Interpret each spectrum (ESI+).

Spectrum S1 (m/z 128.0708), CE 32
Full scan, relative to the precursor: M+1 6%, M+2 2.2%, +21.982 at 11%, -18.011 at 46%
51.940 9
57.045 19
82.065 100 C5H8N+ loss of CH2O2
84.080 8 C5H10N+ loss of CO2
86.060 16 C4H8NO+ loss of C2H2O
96.938 10
100.076 26 C5H10NO+ loss of CO
110.060 12 C6H8NO+ loss of H2O
115.014 36
128.071 87 C6H10NO2+ precursor
What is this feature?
Ion formula C6H10NO2+; adduct and structure open. Observed at 194 s.
Candidates, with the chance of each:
- 0.12 2,3,4,5-tetrahydropyridine-2-carboxylic acid, O=C(O)C1CCCC=N1 as [M+H]+
- 0.06 O=C(O)C1CCC(O)CN1 as [M+H-H2O]+
- 0.04 Allysine, NC(CCCC=O)C(=O)O as [M+H-H2O]+
- 0.78 not listed

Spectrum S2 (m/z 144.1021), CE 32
84.044 14 C4H6NO+ loss of C3H8O
84.960 85
98.060 100 C5H8NO+ loss of C2H6O
98.097 43 C6H12N+ loss of CH2O2
98.986 15
99.044 44 C5H7O2+ loss of C2H7N
118.955 22
127.039 11
130.982 36
144.102 54 C7H14NO2+ precursor
Annotation?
Ion formula C7H14NO2+; adduct and structure open. Observed at 187 s.

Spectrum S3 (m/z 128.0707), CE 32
57.045 26
82.065 100 C5H8N+ loss of CH2O2
84.044 9 C4H6NO+ loss of C2H4O
84.081 8 C5H10N+ loss of CO2
86.060 14 C4H8NO+ loss of C2H2O
96.938 10
100.076 30 C5H10NO+ loss of CO
113.019 15
115.015 60
128.071 90 C6H10NO2+ precursor
What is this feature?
Ion formula C6H10NO2+; adduct and structure open. Class: Carboxylic acids and derivatives. Observed at 236 s.
Candidates, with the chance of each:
- 0.12 2,3,4,5-tetrahydropyridine-2-carboxylic acid, O=C(O)C1CCCC=N1 as [M+H]+
- 0.06 O=C(O)C1CCC(O)CN1 as [M+H-H2O]+
- 0.04 Allysine, NC(CCCC=O)C(=O)O as [M+H-H2O]+
- 0.78 not listed

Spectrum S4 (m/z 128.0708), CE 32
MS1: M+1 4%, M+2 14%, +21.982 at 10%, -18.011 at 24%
55.055 8 C4H7+ loss of C2H3NO2
57.045 22
82.065 100 C5H8N+ loss of CH2O2
86.060 18 C4H8NO+ loss of C2H2O
96.938 11
100.076 27 C5H10NO+ loss of CO
110.059 8 C6H8NO+ loss of H2O
113.020 13
115.015 41
128.072 95 C6H10NO2+ precursor
Which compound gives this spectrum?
Ion formula C6H10NO2+; adduct and structure open. Observed at 227 s.
Candidates, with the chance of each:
- 0.12 2,3,4,5-tetrahydropyridine-2-carboxylic acid, O=C(O)C1CCCC=N1 as [M+H]+
- 0.06 O=C(O)C1CCC(O)CN1 as [M+H-H2O]+
- 0.04 Allysine, NC(CCCC=O)C(=O)O as [M+H-H2O]+
- 0.78 not listed

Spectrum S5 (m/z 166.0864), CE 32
103.054 2 C8H7+ loss of CH5NO2
120.081 100 C8H10N+ loss of CH2O2
131.049 4 C9H7O+ loss of H2O + NH3
166.086 5 C9H12NO2+ precursor
What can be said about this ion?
[M+H]+ of Phenylalanine (C9H11NO2); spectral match. NC(Cc1ccccc1)C(=O)O. Observed at 200 s.

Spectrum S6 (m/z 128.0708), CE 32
57.045 20
82.065 100 C5H8N+ loss of CH2O2
84.081 7 C5H10N+ loss of CO2
86.060 16 C4H8NO+ loss of C2H2O
96.938 9
100.076 27 C5H10NO+ loss of CO
110.061 8 C6H8NO+ loss of H2O
113.020 18
115.014 45
128.072 97 C6H10NO2+ precursor
What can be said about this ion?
Ion formula C6H10NO2+; adduct and structure open. Class: Carboxylic acids and derivatives. Observed at 232 s.
Candidates, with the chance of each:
- 0.12 2,3,4,5-tetrahydropyridine-2-carboxylic acid, O=C(O)C1CCCC=N1 as [M+H]+
- 0.06 O=C(O)C1CCC(O)CN1 as [M+H-H2O]+
- 0.04 Allysine, NC(CCCC=O)C(=O)O as [M+H-H2O]+
- 0.78 not listed

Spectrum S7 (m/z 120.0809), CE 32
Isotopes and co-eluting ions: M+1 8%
78.997 2
84.960 9
88.953 2
91.054 2 C7H7+ loss of CH3N
93.013 1
93.070 7 C7H9+ loss of HCN
97.007 2
103.054 20 C8H7+ loss of NH3
111.023 4
120.081 100 C8H10N+ precursor
What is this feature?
Ion formula C8H10N+; adduct and structure open. May be an in-source fragment. Observed at 209 s.

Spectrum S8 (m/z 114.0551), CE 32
55.018 13 C3H3O+ loss of C2H5NO
68.050 40 C4H6N+ loss of CH2O2
69.070 22
79.054 16
82.029 42 C4H4NO+ loss of CH4O
86.060 28 C4H8NO+ loss of CO
86.071 19
96.044 14 C5H6NO+ loss of H2O
96.081 13
114.053 100
Which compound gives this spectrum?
Ion formula C5H8NO2+; adduct and structure open. May be an in-source fragment. Observed at 229 s.

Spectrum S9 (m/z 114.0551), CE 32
68.050 46 C4H6N+ loss of CH2O2
69.070 23
79.054 21
82.029 55 C4H4NO+ loss of CH4O
86.060 32 C4H8NO+ loss of CO
86.071 23
87.044 16 C4H7O2+ loss of HCN
96.081 19
97.065 19
114.053 100
What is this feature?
C5H8NO2+; most likely C5H7NO2 as [M+H]+. No structure assigned. Observed at 234 s.

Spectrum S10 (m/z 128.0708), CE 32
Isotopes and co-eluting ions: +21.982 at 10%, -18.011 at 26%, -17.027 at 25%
57.045 20
82.065 100 C5H8N+ loss of CH2O2
84.044 7 C4H6NO+ loss of C2H4O
86.060 11 C4H8NO+ loss of C2H2O
96.938 9
100.076 25 C5H10NO+ loss of CO
110.060 8 C6H8NO+ loss of H2O
113.019 12
115.015 32
128.071 93 C6H10NO2+ precursor
What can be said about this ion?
Ion formula C6H10NO2+; adduct and structure open. Observed at 208 s.
Candidates, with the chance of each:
- 0.12 2,3,4,5-tetrahydropyridine-2-carboxylic acid, O=C(O)C1CCCC=N1 as [M+H]+
- 0.06 O=C(O)C1CCC(O)CN1 as [M+H-H2O]+
- 0.04 Allysine, NC(CCCC=O)C(=O)O as [M+H-H2O]+
- 0.78 not listed

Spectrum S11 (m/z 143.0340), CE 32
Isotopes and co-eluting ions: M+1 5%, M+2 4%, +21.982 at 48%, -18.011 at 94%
69.033 2 C4H5O+ loss of C2H2O3
79.018 1 C5H3O+ loss of CH2O2 + H2O
84.960 1
97.028 1 C5H5O2+ loss of CH2O2
98.060 1
98.960 1
115.087 1
125.024 4 C6H5O3+ loss of H2O
128.987 1
143.034 100 C6H7O4+ precursor
Best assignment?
C6H7O4+; most likely C6H6O4 as [M+H]+. No structure assigned. Observed at 210 s.
Candidates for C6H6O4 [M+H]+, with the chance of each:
- 0.06 5-Hydroxymaltol, Cc1occ(O)c(=O)c1O
- 0.06 Cc1cc(=O)c(O)c(O)o1 (in silico)
- 0.03 O=c1cc(O)oc(CO)c1
- 0.85 not listed

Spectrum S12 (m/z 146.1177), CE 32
55.055 7 C4H7+ loss of C3H9NO2
83.085 34 C6H11+ loss of CH5NO2
84.959 7
87.044 6 C4H7O2+ loss of C3H9N
100.048 8
100.076 5 C5H10NO+ loss of C2H6O
100.112 100 C6H14N+ loss of CH2O2
118.065 15
132.959 4
146.117 7 C7H16NO2+ precursor
Best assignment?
Ion formula C7H16NO2+; adduct and structure open. Observed at 241 s.

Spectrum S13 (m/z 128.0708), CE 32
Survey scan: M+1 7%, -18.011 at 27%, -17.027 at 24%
57.045 21
82.065 100 C5H8N+ loss of CH2O2
84.044 8 C4H6NO+ loss of C2H4O
86.060 16 C4H8NO+ loss of C2H2O
96.938 12
100.076 23 C5H10NO+ loss of CO
110.060 10 C6H8NO+ loss of H2O
113.019 8
115.015 22
128.071 95 C6H10NO2+ precursor
Annotation?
Ion formula C6H10NO2+; adduct and structure open. Observed at 185 s.
Candidates, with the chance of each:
- 0.12 2,3,4,5-tetrahydropyridine-2-carboxylic acid, O=C(O)C1CCCC=N1 as [M+H]+
- 0.06 O=C(O)C1CCC(O)CN1 as [M+H-H2O]+
- 0.04 Allysine, NC(CCCC=O)C(=O)O as [M+H-H2O]+
- 0.78 not listed

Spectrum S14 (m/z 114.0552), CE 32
68.050 51 C4H6N+ loss of CH2O2
69.034 13 C4H5O+ loss of CH3NO
69.070 26
79.054 18
82.029 46 C4H4NO+ loss of CH4O
86.060 32 C4H8NO+ loss of CO
86.071 22
96.044 18 C5H6NO+ loss of H2O
96.081 19
114.054 100
Annotation?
C5H8NO2+; most likely C5H7NO2 as [M+H]+. No structure assigned. Observed at 193 s.
Candidates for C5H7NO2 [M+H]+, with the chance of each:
- 0.12 N-Methylsuccinimide, CN1C(=O)CCC1=O
- 0.88 not listed

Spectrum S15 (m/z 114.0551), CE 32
68.050 52 C4H6N+ loss of CH2O2
69.070 25
79.054 20
82.029 46 C4H4NO+ loss of CH4O
86.060 35 C4H8NO+ loss of CO
86.071 27
87.045 12 C4H7O2+ loss of HCN
96.044 20 C5H6NO+ loss of H2O
96.081 20
114.053 100
What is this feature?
C5H8NO2+; most likely C5H7NO2 as [M+H]+. No structure assigned. Observed at 206 s.

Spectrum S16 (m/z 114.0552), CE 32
68.050 42 C4H6N+ loss of CH2O2
69.070 20
79.054 24
82.029 50 C4H4NO+ loss of CH4O
86.060 33 C4H8NO+ loss of CO
86.071 22
87.044 18 C4H7O2+ loss of HCN
96.044 15 C5H6NO+ loss of H2O
96.081 22
114.054 100
Annotation?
C5H8NO2+; most likely C5H7NO2 as [M+H]+. No structure assigned. Observed at 197 s.
Candidates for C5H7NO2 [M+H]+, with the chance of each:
- 0.12 N-Methylsuccinimide, CN1C(=O)CCC1=O
- 0.88 not listed

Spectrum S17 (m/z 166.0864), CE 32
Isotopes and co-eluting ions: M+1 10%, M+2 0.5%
84.960 3
103.054 2 C8H7+ loss of CH5NO2
104.948 2
106.964 3
120.081 100 C8H10N+ loss of CH2O2
131.049 3 C9H7O+ loss of H2O + NH3
166.089 5
Best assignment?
Level 2: Phenylalanine | C9H11NO2 | [M+H]+ | NC(Cc1ccccc1)C(=O)O No standard was run, so an isomer is possible. Observed at 212 s.

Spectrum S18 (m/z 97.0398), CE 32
55.055 3
67.054 2
69.034 11
69.045 25 C3H5N2+ loss of CO
69.070 4
70.029 3 C3H4NO+ loss of HCN
79.054 9
80.013 4 C4H2NO+ loss of NH3
95.024 3
97.040 100 C4H5N2O+ precursor
Identity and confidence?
C4H5N2O+; most likely C4H4N2O as [M+H]+. No structure assigned. Observed at 238 s.
Candidates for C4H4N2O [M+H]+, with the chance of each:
- 0.46 1H-imidazole-5-carbaldehyde, O=Cc1cnc[nH]1
- 0.54 not listed

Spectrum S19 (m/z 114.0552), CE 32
68.049 45 C4H6N+ loss of CH2O2
69.070 21
79.054 19
82.029 46 C4H4NO+ loss of CH4O
86.060 23 C4H8NO+ loss of CO
86.071 21
96.045 12 C5H6NO+ loss of H2O
96.081 19
97.028 10 C5H5O2+ loss of NH3
114.053 100
Annotation?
C5H8NO2+; most likely C5H7NO2 as [M+H]+. No structure assigned. Observed at 238 s.

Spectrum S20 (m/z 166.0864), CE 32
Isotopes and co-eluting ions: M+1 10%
103.055 2 C8H7+ loss of CH5NO2
120.081 100 C8H10N+ loss of CH2O2
131.049 4 C9H7O+ loss of H2O + NH3
166.087 6 C9H12NO2+ precursor
Which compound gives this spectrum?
Phenylalanine, C9H11NO2, [M+H]+, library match (level 2). SMILES NC(Cc1ccccc1)C(=O)O No standard was run, so an isomer is possible. Observed at 208 s.

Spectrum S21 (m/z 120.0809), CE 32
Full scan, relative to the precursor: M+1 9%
91.055 1 C7H7+ loss of CH3N
93.070 5 C7H9+ loss of HCN
103.054 18 C8H7+ loss of NH3
120.081 100 C8H10N+ precursor
What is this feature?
Ion formula C8H10N+; adduct and structure open. May be an in-source fragment. Observed at 205 s.

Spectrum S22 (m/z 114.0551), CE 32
55.018 14 C3H3O+ loss of C2H5NO
68.050 41 C4H6N+ loss of CH2O2
69.070 26
79.054 21
82.029 40 C4H4NO+ loss of CH4O
86.060 29 C4H8NO+ loss of CO
86.071 25
96.044 13 C5H6NO+ loss of H2O
96.081 21
114.054 100
Identity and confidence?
C5H8NO2+; most likely C5H7NO2 as [M+H]+. No structure assigned. Observed at 218 s.
Candidates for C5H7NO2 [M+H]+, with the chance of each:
- 0.12 N-Methylsuccinimide, CN1C(=O)CCC1=O
- 0.88 not listed

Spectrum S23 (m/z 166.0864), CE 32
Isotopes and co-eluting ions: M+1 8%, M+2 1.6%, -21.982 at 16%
72.937 3
84.960 8
104.948 7
104.964 4
105.965 5
106.964 7
120.081 100 C8H10N+ loss of CH2O2
131.049 3
133.960 3
166.086 7 C9H12NO2+ precursor
What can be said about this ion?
C9H12NO2+; most likely C9H11NO2 as [M+H]+. No structure assigned. Observed at 217 s.

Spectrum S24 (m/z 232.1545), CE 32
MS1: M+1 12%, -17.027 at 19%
60.081 9 C3H10N+ loss of C8H12O4
85.028 99 C4H5O2+ loss of C7H17NO2
143.070 40 C7H11O3+ loss of C4H11NO
173.081 27 C8H13O4+ loss of C3H9N
183.912 45
199.944 12
201.923 9
213.959 6
217.953 17
232.154 100 C11H22NO4+ precursor
What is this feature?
acylcarnitine; CAR 4:0; C11H21NO4; [M+H]+. Observed at 228 s.

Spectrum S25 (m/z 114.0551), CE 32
55.018 16 C3H3O+ loss of C2H5NO
68.050 51 C4H6N+ loss of CH2O2
69.070 18
79.054 17
82.029 34 C4H4NO+ loss of CH4O
86.059 35 C4H8NO+ loss of CO
86.071 23
96.044 14 C5H6NO+ loss of H2O
96.081 23
114.053 100
What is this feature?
C5H8NO2+; most likely C5H7NO2 as [M+H]+. No structure assigned. Observed at 184 s.

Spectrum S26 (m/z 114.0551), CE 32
55.019 14 C3H3O+ loss of C2H5NO
68.050 61 C4H6N+ loss of CH2O2
69.070 21
79.055 21
82.029 37 C4H4NO+ loss of CH4O
86.060 29 C4H8NO+ loss of CO
86.071 26
96.045 15 C5H6NO+ loss of H2O
96.081 22
114.054 100 C5H8NO2+ precursor
Which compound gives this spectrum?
C5H8NO2+; most likely C5H7NO2 as [M+H]+. No structure assigned. Observed at 188 s.

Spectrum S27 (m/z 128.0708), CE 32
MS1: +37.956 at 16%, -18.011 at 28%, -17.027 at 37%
55.055 6 C4H7+ loss of C2H3NO2
57.045 21
82.065 100 C5H8N+ loss of CH2O2
84.044 8 C4H6NO+ loss of C2H4O
86.060 13 C4H8NO+ loss of C2H2O
100.076 24 C5H10NO+ loss of CO
110.060 7 C6H8NO+ loss of H2O
113.018 6
115.015 31
128.071 90 C6H10NO2+ precursor
Best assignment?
Ion formula C6H10NO2+; adduct and structure open. Class: Carboxylic acids and derivatives. Observed at 204 s.
Candidates, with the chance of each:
- 0.12 2,3,4,5-tetrahydropyridine-2-carboxylic acid, O=C(O)C1CCCC=N1 as [M+H]+
- 0.06 O=C(O)C1CCC(O)CN1 as [M+H-H2O]+
- 0.04 Allysine, NC(CCCC=O)C(=O)O as [M+H-H2O]+
- 0.78 not listed

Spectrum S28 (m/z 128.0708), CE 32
51.940 9
55.055 8 C4H7+ loss of C2H3NO2
57.045 24
82.065 100 C5H8N+ loss of CH2O2
86.060 13 C4H8NO+ loss of C2H2O
96.937 10
100.075 23 C5H10NO+ loss of CO
110.060 11 C6H8NO+ loss of H2O
115.014 36
128.071 88 C6H10NO2+ precursor
What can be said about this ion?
Ion formula C6H10NO2+; adduct and structure open. Observed at 199 s.
Candidates, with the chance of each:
- 0.12 2,3,4,5-tetrahydropyridine-2-carboxylic acid, O=C(O)C1CCCC=N1 as [M+H]+
- 0.06 O=C(O)C1CCC(O)CN1 as [M+H-H2O]+
- 0.04 Allysine, NC(CCCC=O)C(=O)O as [M+H-H2O]+
- 0.78 not listed

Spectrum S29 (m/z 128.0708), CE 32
55.055 8 C4H7+ loss of C2H3NO2
57.045 21
82.065 100 C5H8N+ loss of CH2O2
86.060 11 C4H8NO+ loss of C2H2O
96.938 10
100.075 25 C5H10NO+ loss of CO
110.060 8 C6H8NO+ loss of H2O
113.019 12
115.015 34
128.071 97 C6H10NO2+ precursor
Best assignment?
Ion formula C6H10NO2+; adduct and structure open. Class: Carboxylic acids and derivatives. Observed at 222 s.
Candidates, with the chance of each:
- 0.12 2,3,4,5-tetrahydropyridine-2-carboxylic acid, O=C(O)C1CCCC=N1 as [M+H]+
- 0.06 O=C(O)C1CCC(O)CN1 as [M+H-H2O]+
- 0.04 Allysine, NC(CCCC=O)C(=O)O as [M+H-H2O]+
- 0.78 not listed

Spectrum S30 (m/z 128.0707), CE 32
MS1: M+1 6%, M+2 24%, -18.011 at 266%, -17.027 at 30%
55.054 8 C4H7+ loss of C2H3NO2
57.045 20
82.065 100 C5H8N+ loss of CH2O2
86.060 13 C4H8NO+ loss of C2H2O
96.939 10
100.076 31 C5H10NO+ loss of CO
110.060 8 C6H8NO+ loss of H2O
113.020 14
115.015 66
128.072 90 C6H10NO2+ precursor
Best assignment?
Ion formula C6H10NO2+; adduct and structure open. Observed at 241 s.
Candidates, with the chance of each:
- 0.12 2,3,4,5-tetrahydropyridine-2-carboxylic acid, O=C(O)C1CCCC=N1 as [M+H]+
- 0.06 O=C(O)C1CCC(O)CN1 as [M+H-H2O]+
- 0.04 Allysine, NC(CCCC=O)C(=O)O as [M+H-H2O]+
- 0.78 not listed

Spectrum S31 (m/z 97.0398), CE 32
55.018 3 C3H3O+ loss of CH2N2
56.050 2
69.034 13
69.045 25 C3H5N2+ loss of CO
69.070 3
70.029 3 C3H4NO+ loss of HCN
78.997 2
79.055 7
95.025 2
97.040 100 C4H5N2O+ precursor
What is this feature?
C4H5N2O+; most likely C4H4N2O as [M+H]+. No structure assigned. Observed at 215 s.
Candidates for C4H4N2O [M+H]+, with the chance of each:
- 0.46 1H-imidazole-5-carbaldehyde, O=Cc1cnc[nH]1
- 0.54 not listed

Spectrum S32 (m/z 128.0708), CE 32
51.941 6
57.045 23
82.065 100 C5H8N+ loss of CH2O2
84.045 6 C4H6NO+ loss of C2H4O
86.060 13 C4H8NO+ loss of C2H2O
96.938 9
100.076 26 C5H10NO+ loss of CO
113.020 10
115.015 27
128.071 98 C6H10NO2+ precursor
Annotation?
Ion formula C6H10NO2+; adduct and structure open. Class: Carboxylic acids and derivatives. Observed at 213 s.
Candidates, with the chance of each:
- 0.12 2,3,4,5-tetrahydropyridine-2-carboxylic acid, O=C(O)C1CCCC=N1 as [M+H]+
- 0.06 O=C(O)C1CCC(O)CN1 as [M+H-H2O]+
- 0.04 Allysine, NC(CCCC=O)C(=O)O as [M+H-H2O]+
- 0.78 not listed

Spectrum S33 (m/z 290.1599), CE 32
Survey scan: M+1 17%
60.081 8 C3H10N+
85.029 47 C4H5O2+
101.060 7 C5H9O2+ loss of C8H15NO4
111.044 30 C6H7O2+ loss of C7H17NO4
129.055 21 C6H9O3+ loss of C7H15NO3
213.076 20 C10H13O5+ loss of C3H11NO
218.872 10
231.086 9 C10H15O6+ loss of C3H9N
260.743 5
290.160 100 C13H24NO6+ precursor
Which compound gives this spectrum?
CAR 6:1;O2, C13H23NO6, [M+H]+ (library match). Observed at 212 s.

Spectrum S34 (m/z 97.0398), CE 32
55.018 4 C3H3O+ loss of CH2N2
55.055 2
69.034 13
69.045 29 C3H5N2+ loss of CO
69.070 2
70.029 3 C3H4NO+ loss of HCN
78.997 2
79.054 6
95.023 3
97.040 100 C4H5N2O+ precursor
Which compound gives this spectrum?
C4H5N2O+; most likely C4H4N2O as [M+H]+. No structure assigned. Observed at 231 s.
Candidates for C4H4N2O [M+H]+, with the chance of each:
- 0.46 1H-imidazole-5-carbaldehyde, O=Cc1cnc[nH]1
- 0.54 not listed

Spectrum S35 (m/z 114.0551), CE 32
68.050 45 C4H6N+ loss of CH2O2
69.070 19
79.054 16
82.029 43 C4H4NO+ loss of CH4O
86.060 68 C4H8NO+ loss of CO
86.071 23
96.045 15 C5H6NO+ loss of H2O
96.080 18
97.065 11
114.053 100
Identity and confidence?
Ion formula C5H8NO2+; adduct and structure open. May be an in-source fragment. Observed at 223 s.

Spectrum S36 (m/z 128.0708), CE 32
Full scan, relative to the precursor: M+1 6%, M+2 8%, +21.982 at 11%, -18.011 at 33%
55.055 9 C4H7+ loss of C2H3NO2
57.045 21
82.065 98 C5H8N+ loss of CH2O2
84.081 8 C5H10N+ loss of CO2
86.060 13 C4H8NO+ loss of C2H2O
96.938 9
100.076 30 C5H10NO+ loss of CO
113.019 8
115.015 30
128.071 100 C6H10NO2+ precursor
Which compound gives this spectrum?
Ion formula C6H10NO2+; adduct and structure open. Observed at 217 s.
Candidates, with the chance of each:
- 0.12 2,3,4,5-tetrahydropyridine-2-carboxylic acid, O=C(O)C1CCCC=N1 as [M+H]+
- 0.06 O=C(O)C1CCC(O)CN1 as [M+H-H2O]+
- 0.04 Allysine, NC(CCCC=O)C(=O)O as [M+H-H2O]+
- 0.78 not listed

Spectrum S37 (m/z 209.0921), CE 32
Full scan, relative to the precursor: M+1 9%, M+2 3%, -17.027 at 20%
94.065 91 C6H8N+ (*c1ccccc1N)
118.065 13 C8H8N+ loss of C2H5NO3
120.044 28 C7H6NO+ (*C(=O)c1ccccc1N)
136.075 42 C8H10NO+ (*CC(=O)c1ccccc1N)
146.061 68 C9H8NO+ loss of CH5NO2
150.055 25 C8H8NO2+ loss of C2H5NO
174.055 45 C10H8NO2+ loss of H2O + NH3
176.983 18
192.066 100 C10H10NO3+ loss of NH3
209.091 21 C10H13N2O3+ precursor
Which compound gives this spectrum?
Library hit: Kynurenine; C10H12N2O3; [M+H]+; Nc1ccccc1C(=O)CC(N)C(=O)O. Observed at 184 s.

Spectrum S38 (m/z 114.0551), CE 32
68.050 45 C4H6N+ loss of CH2O2
69.070 22
72.045 12 C3H6NO+ loss of C2H2O
79.054 21
82.029 45 C4H4NO+ loss of CH4O
86.060 31 C4H8NO+ loss of CO
86.071 20
96.045 15 C5H6NO+ loss of H2O
96.081 16
114.054 100 C5H8NO2+ precursor
Which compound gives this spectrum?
C5H8NO2+; most likely C5H7NO2 as [M+H]+. No structure assigned. Observed at 213 s.
Candidates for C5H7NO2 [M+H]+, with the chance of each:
- 0.12 N-Methylsuccinimide, CN1C(=O)CCC1=O
- 0.88 not listed

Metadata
Organism: Homo sapiens
Mass spectrometer: Thermo Q Exactive HF-X Orbitrap
Preparation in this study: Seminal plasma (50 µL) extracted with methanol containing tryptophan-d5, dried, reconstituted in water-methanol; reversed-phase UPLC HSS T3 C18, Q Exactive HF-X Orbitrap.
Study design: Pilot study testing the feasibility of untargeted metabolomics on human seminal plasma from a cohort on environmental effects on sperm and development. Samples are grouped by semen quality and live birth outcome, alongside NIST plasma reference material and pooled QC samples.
Run type: standard
Material: NIST SRM 1950 blood plasma
Run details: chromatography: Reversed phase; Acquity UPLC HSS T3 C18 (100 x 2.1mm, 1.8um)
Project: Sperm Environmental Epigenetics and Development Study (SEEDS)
